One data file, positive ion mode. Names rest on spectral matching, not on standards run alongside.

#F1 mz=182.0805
77.0393 10
91.0539 100 C7H7+
92.0565 14
94.0400 4
95.0479 20 C6H7O+
107.0477 50 C7H7O+
108.0514 6
117.0562 9
118.0657 8
119.0479 24 C8H7O+
123.0446 9
136.0770 4
Result: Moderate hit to Tyrosine, c1(CC(N)C(=O)O)ccc(O)cc1; C9H11NO3 as [M+H]+. The formula is firmer than the structure. RT = 0.5 min

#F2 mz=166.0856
77.0378 8 C6H5+
91.0534 24 C7H7+
102.0458 8
103.0536 100 C8H7+
104.0561 12
118.0654 5 C8H8N+
119.0719 7
120.0801 27 C8H10N+
Result: Formula C9H11NO2, ion [M+H]+. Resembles Phenylalanine (NC(Cc1ccccc1)C(=O)O) but not peak for peak; possibly an isomer. RT = 0.6 min

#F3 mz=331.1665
103.0525 12
120.0794 100 C8H10N+
121.0834 17
166.0859 14 C9H12NO2+
Result: Composition C18H23N2O4+; not identified further. RT = 0.6 min.
Ranked candidates for C9H11NO2 [2M+H]+: Phenylalanine, NC(Cc1ccccc1)C(=O)O, p=0.30; none of these, p=0.70

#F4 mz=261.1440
83.0601 5 C4H7N2+
84.0439 100 C4H6NO+
84.0789 17
84.1007 7
85.0453 14
86.0958 50 C5H12N+
98.0258 5
102.0549 7 C4H8NO2+
110.0689 20
115.0535 7 C9H7+
120.0792 15 C8H10N+
129.0659 5 C5H9N2O2+
129.0998 10
130.0602 11
132.1001 12
197.1283 10 C10H17N2O2+
Result: Ion C11H21N2O5+, likely [M+H]+ of C11H20N2O5; structure open. RT = 0.7 min.
Ranked candidates for C11H20N2O5 [M+H]+: Glu-Leu, CC(C)CC(NC(=O)C(N)CCC(=O)O)C(=O)O, p=0.06; glutamylisoleucine, CCC(C)C(NC(=O)C(N)CCC(=O)O)C(=O)O, p=0.04; none of these, p=0.90

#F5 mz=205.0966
89.0368 6
91.0530 38 C7H7+
103.0538 12 C8H7+
105.0688 5 C8H9+
115.0535 81 C9H7+
116.0586 14
117.0575 57 C8H7N+•
118.0640 100 C8H8N+ from *c1c[nH]c2ccccc12
119.0687 10
128.0544 5
130.0643 44 C9H8N+ indolylmethyl (quinolinium)
131.0678 8
132.0807 19 C9H10N+ from *Cc1c[nH]c2ccccc12
142.0638 35 C10H8N+
143.0724 67 C10H9N+•
144.0792 25 C10H10N+
146.0596 15 C9H8NO+
170.0587 6 C11H8NO+
Result: Tryptophan, C11H12N2O2, [M+H]+, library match (level 2). SMILES NC(Cc1c[nH]c2ccccc12)C(=O)O. RT = 0.7 min

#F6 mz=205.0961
89.0374 6 C7H5+
91.0533 31 C7H7+
92.0563 6
105.0692 4 C8H9+
115.0530 81 C9H7+
116.0583 12
117.0564 57 C8H7N+•
118.0642 100 C8H8N+ from *c1c[nH]c2ccccc12
119.0673 15
130.0637 36 C9H8N+ indolylmethyl (quinolinium)
131.0681 8
132.0804 23 C9H10N+ from *Cc1c[nH]c2ccccc12
141.0566 4
142.0646 35 C10H8N+
143.0713 73 C10H9N+•
144.0776 28
146.0587 13 C9H8NO+
170.0600 6 C11H8NO+
Result: Tryptophan, C11H12N2O2, [M+H]+, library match (level 2). SMILES c1[nH]c2ccccc2c1CC(N)C(=O)O. RT = 2.7 min

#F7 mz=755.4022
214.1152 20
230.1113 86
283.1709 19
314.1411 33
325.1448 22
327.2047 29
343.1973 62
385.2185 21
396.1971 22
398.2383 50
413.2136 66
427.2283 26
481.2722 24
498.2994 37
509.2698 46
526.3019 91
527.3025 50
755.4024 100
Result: No confident match or formula. RT = 3.0 min

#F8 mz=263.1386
84.0450 12
103.0543 34 C8H7+
110.0719 18
116.0662 8
119.0475 11 C8H7O+
120.0806 100 C8H10N+
121.0804 20
130.0652 10 C9H8N+
130.0877 10
136.0737 11
141.0985 7
146.0112 8
155.9833 7
157.1089 8
167.0621 8
183.1506 6
185.1418 9
195.0929 7
Result: Ion C14H19N2O3+, likely [M+H]+ of C14H18N2O3; structure open. RT = 3.1 min

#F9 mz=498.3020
84.0450 12
86.0965 10 C5H12N+
110.0703 18 C5H8N3+
115.0851 9 C5H11N2O+
129.1003 12
136.0753 19 C8H10NO+
230.1104 12 C7H14N6O3+•
240.1433 21
242.1490 10 C11H20N3O3+
251.1144 22
252.1139 11 C17H16O2+•
268.1383 23 C11H18N5O3+
279.1297 9 C9H19N4O6+
286.1502 16 C11H20N5O4+
381.2218 9 C17H29N6O4+
399.2323 41 C17H31N6O5+
400.2387 9 C17H32N6O5+•
498.3035 100 C22H40N7O6+ (precursor)
Result: Ion C22H40N7O6+, likely [M+H]+ of C22H39N7O6; structure open. RT = 3.2 min.
Ranked candidates for C22H39N7O6 [M+H]+: CC(C)CC(NC(=O)C(CCCNC(=N)N)NC(=O)C1CCC(=O)N1)C(=O)NC(C(=O)O)C(C)C (in silico), p=0.12; CCC(C)C(NC(=O)C(CCCNC(=N)N)NC(=O)C1CCC(=O)N1)C(=O)NC(C(=O)O)C(C)C (in silico), p=0.05; none of these, p=0.83

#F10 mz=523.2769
120.0787 13
136.0760 20
171.1121 16 C8H15N2O2+
182.0801 20 C9H12NO3+
185.1643 53 C10H21N2O+
203.1012 34 C8H15N2O4+
213.1586 76 C11H21N2O2+
214.1646 11
243.1338 34 C11H19N2O4+
247.1070 18 C13H15N2O3+
279.1333 19 C14H19N2O4+
293.1119 100 C14H17N2O5+
294.1178 16
311.1242 31
342.2028 23
350.1711 20
424.2039 11 C20H30N3O7+
523.2757 18 C25H39N4O8+ (precursor)
Result: Ion C25H39N4O8+, likely [M+H]+ of C25H38N4O8; structure open. RT = 3.3 min

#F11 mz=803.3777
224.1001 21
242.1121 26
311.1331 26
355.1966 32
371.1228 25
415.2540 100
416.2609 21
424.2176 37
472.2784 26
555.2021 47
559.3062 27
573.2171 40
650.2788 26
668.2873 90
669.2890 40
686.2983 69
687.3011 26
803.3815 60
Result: Unassigned. RT = 3.4 min

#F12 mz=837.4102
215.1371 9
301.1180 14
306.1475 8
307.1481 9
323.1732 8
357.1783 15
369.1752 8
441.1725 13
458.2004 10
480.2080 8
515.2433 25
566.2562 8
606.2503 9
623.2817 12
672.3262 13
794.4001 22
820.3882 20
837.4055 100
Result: No confident match or formula. RT = 3.4 min

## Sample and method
Species: Homo sapiens
Mass spectrometer: maXis
Preparation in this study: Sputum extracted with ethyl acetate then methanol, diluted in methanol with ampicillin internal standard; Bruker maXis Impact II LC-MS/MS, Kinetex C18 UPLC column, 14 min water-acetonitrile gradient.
Sample metadata: clinical group: cystic fibrosis; method: Bruker maXis Impact II, C18 reversed-phase LC-MS/MS; material: sputum; extract: ethyl acetate and methanol
Title: Longitudinal CF Sputum Samples
